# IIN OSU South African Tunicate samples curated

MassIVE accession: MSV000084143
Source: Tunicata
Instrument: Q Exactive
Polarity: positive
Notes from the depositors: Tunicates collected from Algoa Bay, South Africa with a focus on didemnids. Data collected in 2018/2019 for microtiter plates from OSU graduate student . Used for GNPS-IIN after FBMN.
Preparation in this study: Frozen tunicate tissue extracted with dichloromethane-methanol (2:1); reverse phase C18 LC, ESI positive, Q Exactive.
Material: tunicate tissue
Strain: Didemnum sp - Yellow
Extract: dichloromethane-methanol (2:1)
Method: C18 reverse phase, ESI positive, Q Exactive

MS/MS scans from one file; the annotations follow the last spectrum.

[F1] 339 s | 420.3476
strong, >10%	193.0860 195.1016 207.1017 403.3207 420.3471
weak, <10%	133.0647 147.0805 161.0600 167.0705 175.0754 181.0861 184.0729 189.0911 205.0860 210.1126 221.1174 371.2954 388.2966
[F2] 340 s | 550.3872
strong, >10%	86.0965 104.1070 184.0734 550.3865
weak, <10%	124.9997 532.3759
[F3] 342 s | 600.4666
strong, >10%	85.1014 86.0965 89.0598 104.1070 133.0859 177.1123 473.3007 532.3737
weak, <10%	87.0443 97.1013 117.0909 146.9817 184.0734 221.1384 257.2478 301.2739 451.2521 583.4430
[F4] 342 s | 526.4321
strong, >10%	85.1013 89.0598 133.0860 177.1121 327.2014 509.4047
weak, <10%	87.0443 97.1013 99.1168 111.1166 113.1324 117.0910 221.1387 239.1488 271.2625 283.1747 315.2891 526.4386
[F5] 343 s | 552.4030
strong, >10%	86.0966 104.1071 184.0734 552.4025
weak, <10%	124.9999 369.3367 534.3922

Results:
F1 (420.3476): Composition C26H46NO3+; not identified further.
Annotated peaks: m/z 420.3471 C26H46NO3+ precursor; m/z 403.3207 C26H43O3+ loss of NH3; m/z 221.1174 C13H17O3+; m/z 210.1126 C11H16NO3+; m/z 207.1017 C12H15O3+; m/z 195.1016 C11H15O3+; m/z 193.0860 C11H13O3+; m/z 189.0911 C12H13O2+; m/z 181.0861 C10H13O3+; m/z 175.0754 C11H11O2+; m/z 161.0600 C10H9O2+; m/z 133.0647 C9H9O+
F2 (550.3872): lysophosphatidylcholine; LPC 20:1; C28H56NO7P; [M+H]+. Double-bond position and branching are not determined.
Annotated peaks: m/z 550.3865 C28H57NO7P+ precursor; m/z 532.3759 C28H55NO6P+ loss of H2O; m/z 124.9997 C2H6O4P+; m/z 104.1070 C5H14NO+; m/z 86.0965 C5H12N+
F3 (600.4666): Composition C30H66NO10+; not identified further. Likely class: Organooxygen compounds.
Annotated peaks: m/z 583.4430 C30H63O10+ loss of NH3; m/z 301.2739 C18H37O3+; m/z 257.2478 C16H33O2+; m/z 177.1123 C8H17O4+; m/z 133.0859 C6H13O3+; m/z 117.0909 C6H13O2+; m/z 97.1013 C7H13+; m/z 89.0598 C4H9O2+; m/z 87.0443 C4H7O2+; m/z 85.1014 C6H13+
F4 (526.4321): Likely formula C27H56O8 ([M+NH4]+, ion C27H60NO8+). Likely class: Organooxygen compounds. Confidence 0.96.
Structure candidates for C27H56O8 [M+NH4]+, most likely first: CCCCCCCCCCCCCOCCOCCOCCOCCOCCOCCOCCO: 0.19; CCCCCCCCCCCC(C)OCCOCCOCCOCCOCCOCCOCCO (in silico): 0.10; something else: 0.71
Annotated peaks: m/z 509.4047 C27H57O8+ loss of NH3; m/z 327.2014 C14H31O8+; m/z 283.1747 C12H27O7+; m/z 271.2625 C17H35O2+; m/z 111.1166 C8H15+; m/z 99.1168 C7H15+; m/z 85.1013 C6H13+
F5 (552.4030): lysophosphatidylcholine; LPC 20:0; C28H58NO7P; [M+H]+.
Annotated peaks: m/z 552.4025 C28H59NO7P+ precursor; m/z 534.3922 C28H57NO6P+ loss of H2O; m/z 124.9999 C2H6O4P+; m/z 104.1071 C5H14NO+; m/z 86.0966 C5H12N+
